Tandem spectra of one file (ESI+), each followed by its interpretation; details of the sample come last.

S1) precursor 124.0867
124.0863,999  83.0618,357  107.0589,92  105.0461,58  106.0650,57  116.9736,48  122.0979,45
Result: The ion is C6H10N3+. Likely class: Diazines. Estimated probability 1.00. Elutes at 732 s.
Fragment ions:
  83.0618 C4H7N2+
  107.0589 C6H7N2+
  124.0863 precursor

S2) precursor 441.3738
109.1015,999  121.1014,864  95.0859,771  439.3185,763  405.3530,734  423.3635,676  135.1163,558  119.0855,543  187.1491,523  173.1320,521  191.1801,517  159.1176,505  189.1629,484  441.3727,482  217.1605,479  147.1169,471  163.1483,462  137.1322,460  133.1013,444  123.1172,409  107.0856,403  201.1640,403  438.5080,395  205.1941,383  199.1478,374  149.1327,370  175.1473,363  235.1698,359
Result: The ion is C30H49O2+. Estimated probability 1.00. Elutes at 501 s.
Fragment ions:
  95.0859 C7H11+
  107.0856 C8H11+
  109.1015 C8H13+
  119.0855 C9H11+
  121.1014 C9H13+
  123.1172 C9H15+
  133.1013 C10H13+
  135.1163 C10H15+
  137.1322 C10H17+
  147.1169 C11H15+
  149.1327 C11H17+
  159.1176 C12H15+
  163.1483 C12H19+
  173.1320 C13H17+
  175.1473 C13H19+
  187.1491 C14H19+
  189.1629 C14H21+
  191.1801 C14H23+
  199.1478 C15H19+
  201.1640 C15H21+
  205.1941 C15H25+
  217.1605 C15H21O+
  235.1698 C15H23O2+
  405.3530 C30H45+
  423.3635 C30H47O+
  441.3727 precursor

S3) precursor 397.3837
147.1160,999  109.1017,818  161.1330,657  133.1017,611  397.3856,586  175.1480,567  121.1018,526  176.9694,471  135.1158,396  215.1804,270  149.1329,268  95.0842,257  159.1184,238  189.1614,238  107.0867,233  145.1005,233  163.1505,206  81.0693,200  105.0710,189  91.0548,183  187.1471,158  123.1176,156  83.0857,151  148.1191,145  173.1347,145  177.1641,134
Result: The ion is C29H49+. Estimated probability 0.99. Elutes at 548 s.
Fragment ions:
  81.0693 C6H9+
  83.0857 C6H11+
  91.0548 C7H7+
  95.0842 C7H11+
  105.0710 C8H9+
  107.0867 C8H11+
  109.1017 C8H13+
  121.1018 C9H13+
  123.1176 C9H15+
  133.1017 C10H13+
  135.1158 C10H15+
  145.1005 C11H13+
  147.1160 C11H15+
  149.1329 C11H17+
  159.1184 C12H15+
  161.1330 C12H17+
  173.1347 C13H17+
  175.1480 C13H19+
  177.1641 C13H21+
  187.1471 C14H19+
  215.1804 C16H23+
  397.3856 precursor
Ranked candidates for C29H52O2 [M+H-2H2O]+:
  CCC(CCC(C)C1CCC2C3CCC4CC(O)CCC4(C)C3CC(O)C12C)C(C)C: 6%
  Stigmastane-3,6-diol, CCC(CCC(C)C1CCC2C3CC(O)C4CC(O)CCC4(C)C3CCC12C)C(C)C: 5%
  something else: 89%

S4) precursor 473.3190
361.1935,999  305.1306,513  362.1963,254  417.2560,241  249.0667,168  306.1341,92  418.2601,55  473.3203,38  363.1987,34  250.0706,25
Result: C29H46O3P+; most likely C29H45O3P as [M+H]+. No structure assigned. Estimated probability 0.94. Elutes at 557 s.
Fragment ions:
  249.0667 C13H14O3P+
  305.1306 C17H22O3P+
  361.1935 C21H30O3P+
  417.2560 C25H38O3P+
  473.3203 precursor
Ranked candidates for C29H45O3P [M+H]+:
  CC(C)(C)c1ccc(OP(C)(=O)Oc2ccc(C(C)(C)C)cc2C(C)(C)C)c(C(C)(C)C)c1: 25%
  bis(2,4-ditert-butylphenyl) methyl phosphite, COP(Oc1ccc(C(C)(C)C)cc1C(C)(C)C)Oc1ccc(C(C)(C)C)cc1C(C)(C)C: 14%
  Cc1cc(C(C)(C)C)c(OP(O)Oc2ccc(C(C)(C)C)cc2C(C)(C)C)c(C(C)(C)C)c1: 11%
  something else: 50%

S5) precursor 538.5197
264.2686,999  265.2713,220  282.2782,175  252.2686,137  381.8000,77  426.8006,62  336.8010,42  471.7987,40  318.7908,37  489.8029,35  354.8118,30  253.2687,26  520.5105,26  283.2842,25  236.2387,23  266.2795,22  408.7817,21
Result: ceramide; Cer 18:1;O2/16:0; C34H67NO3; [M+H]+. Elutes at 651 s.
Fragment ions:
  252.2686 C17H34N+
  264.2686 C18H34N+
  282.2782 C18H36NO+

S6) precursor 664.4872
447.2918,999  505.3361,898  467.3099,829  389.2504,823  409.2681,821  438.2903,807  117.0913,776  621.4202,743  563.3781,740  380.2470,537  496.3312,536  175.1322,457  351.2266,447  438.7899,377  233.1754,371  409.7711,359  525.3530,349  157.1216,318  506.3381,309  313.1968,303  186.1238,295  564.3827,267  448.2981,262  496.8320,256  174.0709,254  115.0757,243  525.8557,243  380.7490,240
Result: No annotation. Elutes at 674 s.

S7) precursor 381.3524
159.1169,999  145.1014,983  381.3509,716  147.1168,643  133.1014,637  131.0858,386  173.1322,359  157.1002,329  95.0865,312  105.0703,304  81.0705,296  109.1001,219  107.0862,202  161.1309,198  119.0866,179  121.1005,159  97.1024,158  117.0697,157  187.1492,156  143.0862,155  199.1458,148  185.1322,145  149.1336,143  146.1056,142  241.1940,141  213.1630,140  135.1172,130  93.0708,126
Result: The ion is C28H45+. Estimated probability 0.97. Elutes at 538 s.
Fragment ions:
  81.0705 C6H9+
  93.0708 C7H9+
  95.0865 C7H11+
  97.1024 C7H13+
  105.0703 C8H9+
  107.0862 C8H11+
  109.1001 C8H13+
  117.0697 C9H9+
  119.0866 C9H11+
  121.1005 C9H13+
  131.0858 C10H11+
  133.1014 C10H13+
  135.1172 C10H15+
  143.0862 C11H11+
  145.1014 C11H13+
  147.1168 C11H15+
  149.1336 C11H17+
  157.1002 C12H13+
  159.1169 C12H15+
  173.1322 C13H17+
  185.1322 C14H17+
  187.1492 C14H19+
  213.1630 C16H21+
  241.1940 C18H25+
  381.3509 precursor

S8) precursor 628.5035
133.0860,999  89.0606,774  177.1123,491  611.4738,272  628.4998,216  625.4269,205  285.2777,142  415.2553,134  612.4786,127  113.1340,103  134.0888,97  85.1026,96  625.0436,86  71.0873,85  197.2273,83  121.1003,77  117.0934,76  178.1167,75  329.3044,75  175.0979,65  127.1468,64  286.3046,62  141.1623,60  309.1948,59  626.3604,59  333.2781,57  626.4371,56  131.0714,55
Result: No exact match. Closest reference: Polidocanol, CCCCCCCCCCCCOCCOCCOCCOCCOCCOCCOCCOCCOCCO ([M+NH4]+ 600.4681), shifted by +28.0313 (+C2H4). Likely C32H66O10, observed as [M+NH4]+. The scaffold is a hypothesis. Elutes at 484 s.
Fragment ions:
  71.0873 C5H11+
  85.1026 C6H13+
  89.0606 C4H9O2+
  113.1340 C8H17+
  127.1468 C9H19+
  131.0714 C6H11O3+
  133.0860 C6H13O3+
  141.1623 C10H21+
  175.0979 C8H15O4+
  177.1123 C8H17O4+
  197.2273 C14H29+
  285.2777 C18H37O2+
  329.3044 C20H41O3+
  415.2553 C18H39O10+
  611.4738 C32H67O10+
  628.4998 precursor

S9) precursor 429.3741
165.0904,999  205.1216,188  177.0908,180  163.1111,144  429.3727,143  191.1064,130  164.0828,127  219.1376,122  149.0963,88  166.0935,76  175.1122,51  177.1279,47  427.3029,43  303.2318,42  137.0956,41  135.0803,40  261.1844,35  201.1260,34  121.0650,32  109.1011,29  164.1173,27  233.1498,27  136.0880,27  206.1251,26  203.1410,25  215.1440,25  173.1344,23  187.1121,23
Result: C29H49O2+; most likely C29H48O2 as [M+H]+. No structure assigned. Estimated probability 0.74. Elutes at 636 s.
Fragment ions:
  137.0956 C9H13O+
  149.0963 C10H13O+
  163.1111 C11H15O+
  165.0904 C10H13O2+
  175.1122 C12H15O+
  177.0908 C11H13O2+
  177.1279 C12H17O+
  191.1064 C12H15O2+
  205.1216 C13H17O2+
  219.1376 C14H19O2+
  303.2318 C20H31O2+
  429.3727 precursor
Ranked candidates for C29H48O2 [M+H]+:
  C=C(C)CCCC(C)CCCC(C)CCCC1(C)CCc2c(C)c(O)c(C)c(C)c2O1: 30%
  C=C(C)C(CCC(C)CCCC(C)C)CCC1(C)CCc2c(C)c(O)c(C)c(C)c2O1: 3%
  something else: 67%

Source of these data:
Source: Homo sapiens
Instrument: maXis
Preparation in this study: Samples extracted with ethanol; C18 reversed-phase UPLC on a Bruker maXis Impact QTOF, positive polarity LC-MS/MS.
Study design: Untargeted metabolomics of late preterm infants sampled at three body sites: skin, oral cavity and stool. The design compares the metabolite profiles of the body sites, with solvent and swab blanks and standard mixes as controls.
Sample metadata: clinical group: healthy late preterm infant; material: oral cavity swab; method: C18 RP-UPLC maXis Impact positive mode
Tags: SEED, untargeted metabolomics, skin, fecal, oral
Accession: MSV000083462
